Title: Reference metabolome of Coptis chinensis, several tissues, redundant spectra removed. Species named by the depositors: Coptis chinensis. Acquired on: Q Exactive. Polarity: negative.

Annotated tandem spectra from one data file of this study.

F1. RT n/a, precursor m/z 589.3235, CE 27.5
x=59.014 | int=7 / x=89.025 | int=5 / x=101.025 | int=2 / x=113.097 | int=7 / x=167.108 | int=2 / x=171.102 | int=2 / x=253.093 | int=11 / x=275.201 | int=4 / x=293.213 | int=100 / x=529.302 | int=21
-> Ion formula C29H49O12-; adduct and structure open. Likely class: Fatty Acyls.
Fragment ions: 529.302 = C27H45O10- loss of C2H4O2; 293.213 = C18H29O3-; 275.201 = C18H27O2-; 253.093 = C9H17O8-; 113.097 = C7H13O-; 89.025 = C3H5O3-; 59.014 = C2H3O2-

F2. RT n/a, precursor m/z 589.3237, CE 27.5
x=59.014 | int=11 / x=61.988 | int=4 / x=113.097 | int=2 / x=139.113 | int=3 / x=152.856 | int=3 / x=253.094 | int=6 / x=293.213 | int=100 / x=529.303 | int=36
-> Ion formula C29H49O12-; adduct and structure open. Likely class: Fatty Acyls.
Fragment ions: 529.303 = C27H45O10- loss of C2H4O2; 293.213 = C18H29O3-; 253.094 = C9H17O8-; 59.014 = C2H3O2-

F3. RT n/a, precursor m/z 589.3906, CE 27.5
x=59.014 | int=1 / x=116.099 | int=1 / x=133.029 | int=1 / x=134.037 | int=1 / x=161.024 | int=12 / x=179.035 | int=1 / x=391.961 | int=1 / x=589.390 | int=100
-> Likely formula C38H54O5 ([M-H]-, ion C38H53O5-). Likely class: Prenol lipids.
Fragment ions: 589.390 = precursor; 179.035 = C9H7O4-; 161.024 = C9H5O3-; 133.029 = C8H5O2-; 59.014 = C2H3O2-

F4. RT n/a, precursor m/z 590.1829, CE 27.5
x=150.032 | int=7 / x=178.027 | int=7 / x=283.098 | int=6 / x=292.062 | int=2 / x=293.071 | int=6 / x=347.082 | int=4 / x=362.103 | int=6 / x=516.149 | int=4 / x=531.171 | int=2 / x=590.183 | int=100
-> Unknown.

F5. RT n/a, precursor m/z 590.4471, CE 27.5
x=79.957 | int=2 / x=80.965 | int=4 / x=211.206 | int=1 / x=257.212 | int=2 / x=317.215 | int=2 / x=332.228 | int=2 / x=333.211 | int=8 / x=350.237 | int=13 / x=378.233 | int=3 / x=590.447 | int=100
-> Likely formula C32H65NO6S ([M-H]-, ion C32H64NO6S-). Likely class: Fatty Acyls.
Possible structures for C32H65NO6S [M-H]- (probability): 0.44 CC(C)CCCCCCCCCCCC(O)C(CS(=O)(=O)O)NC(=O)C(O)CCCCCCCCCCC(C)C; 0.23 CCCCCCCCCCCCCCC(O)C(CS(=O)(=O)O)NC(=O)C(O)CCCCCCCCCCCCC; 0.33 none of these
Fragment ions: 590.447 = precursor; 378.233 = C18H36NO5S-; 350.237 = C17H36NO4S-; 333.211 = C17H33O4S-; 317.215 = C17H33O3S-; 257.212 = C15H29O3-; 211.206 = C14H27O-; 80.965 = HO3S-

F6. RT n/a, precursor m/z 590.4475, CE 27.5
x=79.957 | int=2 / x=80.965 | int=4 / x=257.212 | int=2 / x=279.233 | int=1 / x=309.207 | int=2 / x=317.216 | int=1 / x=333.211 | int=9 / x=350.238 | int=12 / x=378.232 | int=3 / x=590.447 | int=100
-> Likely formula C32H65NO6S ([M-H]-, ion C32H64NO6S-). Likely class: Fatty Acyls.
Possible structures for C32H65NO6S [M-H]- (probability): 0.44 CC(C)CCCCCCCCCCCC(O)C(CS(=O)(=O)O)NC(=O)C(O)CCCCCCCCCCC(C)C; 0.23 CCCCCCCCCCCCCCC(O)C(CS(=O)(=O)O)NC(=O)C(O)CCCCCCCCCCCCC; 0.33 none of these
Fragment ions: 590.447 = precursor; 378.232 = C18H36NO5S-; 350.238 = C17H36NO4S-; 333.211 = C17H33O4S-; 317.216 = C17H33O3S-; 309.207 = C18H29O4-; 279.233 = C18H31O2-; 257.212 = C15H29O3-; 80.965 = HO3S-

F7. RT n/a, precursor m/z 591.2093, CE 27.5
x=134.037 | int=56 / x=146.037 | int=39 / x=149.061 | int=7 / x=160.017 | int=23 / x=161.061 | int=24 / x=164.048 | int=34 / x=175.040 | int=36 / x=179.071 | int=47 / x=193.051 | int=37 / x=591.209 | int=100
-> Likely formula C29H36O13 ([M-H]-, ion C29H35O13-).
Fragment ions: 591.209 = precursor; 193.051 = C10H9O4-; 179.071 = C10H11O3-; 175.040 = C10H7O3-; 164.048 = C9H8O3-•; 161.061 = C10H9O2-; 149.061 = C9H9O2-; 146.037 = C9H6O2-•; 134.037 = C8H6O2-•

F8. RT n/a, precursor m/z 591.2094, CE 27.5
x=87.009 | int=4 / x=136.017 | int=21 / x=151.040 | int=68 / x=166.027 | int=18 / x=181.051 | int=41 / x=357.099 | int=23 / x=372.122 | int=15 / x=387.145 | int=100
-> Likely formula C29H36O13 ([M-H]-, ion C29H35O13-). Likely class: Lignan glycosides.
Fragment ions: 387.145 = C21H23O7-; 372.122 = C20H20O7-•; 357.099 = C19H17O7-; 181.051 = C9H9O4-; 166.027 = C8H6O4-•; 151.040 = C8H7O3-; 136.017 = C7H4O3-•

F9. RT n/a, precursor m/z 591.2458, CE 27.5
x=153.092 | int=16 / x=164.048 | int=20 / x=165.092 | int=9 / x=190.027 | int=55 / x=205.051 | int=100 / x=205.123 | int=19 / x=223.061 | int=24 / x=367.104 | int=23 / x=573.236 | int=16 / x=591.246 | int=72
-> Likely formula C30H40O12 ([M-H]-, ion C30H39O12-).
Fragment ions: 591.246 = precursor; 573.236 = C30H37O11- loss of H2O; 367.104 = C17H19O9-; 223.061 = C11H11O5-; 205.123 = C13H17O2-; 205.051 = C11H9O4-; 190.027 = C10H6O4-•; 165.092 = C10H13O2-; 164.048 = C9H8O3-•; 153.092 = C9H13O2-

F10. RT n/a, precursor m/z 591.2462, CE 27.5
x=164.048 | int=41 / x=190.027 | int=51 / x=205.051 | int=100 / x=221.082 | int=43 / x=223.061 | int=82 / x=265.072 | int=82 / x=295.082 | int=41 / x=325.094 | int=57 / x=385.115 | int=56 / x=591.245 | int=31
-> Likely formula C30H40O12 ([M-H]-, ion C30H39O12-).
Fragment ions: 591.245 = precursor; 385.115 = C17H21O10-; 325.094 = C15H17O8-; 295.082 = C14H15O7-; 265.072 = C13H13O6-; 223.061 = C11H11O5-; 221.082 = C12H13O4-; 205.051 = C11H9O4-; 190.027 = C10H6O4-•; 164.048 = C9H8O3-•

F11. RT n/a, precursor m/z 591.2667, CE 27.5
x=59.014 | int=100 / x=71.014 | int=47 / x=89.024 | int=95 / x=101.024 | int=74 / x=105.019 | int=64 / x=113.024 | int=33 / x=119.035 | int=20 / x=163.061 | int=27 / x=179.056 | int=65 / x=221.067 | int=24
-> Likely formula C27H44O14 ([M-H]-, ion C27H43O14-).
Fragment ions: 221.067 = C8H13O7-; 179.056 = C6H11O6-; 163.061 = C6H11O5-; 119.035 = C4H7O4-; 113.024 = C5H5O3-; 105.019 = C3H5O4-; 101.024 = C4H5O3-; 89.024 = C3H5O3-; 71.014 = C3H3O2-; 59.014 = C2H3O2-

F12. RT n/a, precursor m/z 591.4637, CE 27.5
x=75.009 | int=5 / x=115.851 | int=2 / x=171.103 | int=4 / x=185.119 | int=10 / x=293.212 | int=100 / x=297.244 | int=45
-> Ion formula C36H63O6-; adduct and structure open.
Fragment ions: 297.244 = C18H33O3-; 293.212 = C18H29O3-; 185.119 = C10H17O3-; 171.103 = C9H15O3-; 75.009 = C2H3O3-
